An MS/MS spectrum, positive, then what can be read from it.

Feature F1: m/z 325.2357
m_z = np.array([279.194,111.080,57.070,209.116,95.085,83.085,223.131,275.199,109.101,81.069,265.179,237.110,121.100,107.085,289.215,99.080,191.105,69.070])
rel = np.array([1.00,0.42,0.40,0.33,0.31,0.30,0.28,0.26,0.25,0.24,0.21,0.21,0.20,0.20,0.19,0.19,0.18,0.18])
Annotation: Likely formula C19H32O4 ([M+H]+, ion C19H33O4+). Confidence 0.83. RT 9.1 min.
Peak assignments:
- 57.070 C4H9+
- 69.070 C5H9+
- 81.069 C6H9+
- 83.085 C6H11+
- 95.085 C7H11+
- 99.080 C6H11O+
- 107.085 C8H11+
- 109.101 C8H13+
- 111.080 C7H11O+
- 209.116 C12H17O3+
- 223.131 C13H19O3+
- 265.179 C16H25O3+
- 275.199 C18H27O2+
- 279.194 C17H27O3+
- 289.215 C19H29O2+

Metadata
Listed for the study as a whole: environmental samples, Synechococcus
Instrument: Q Exactive Plus
Preparation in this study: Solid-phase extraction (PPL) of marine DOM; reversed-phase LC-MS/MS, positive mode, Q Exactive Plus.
Method: positive mode MS2, Q Exactive Plus
Material: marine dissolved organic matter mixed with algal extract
Data set: DOM Inter-Laboratory-LCMS-2021-Lab030
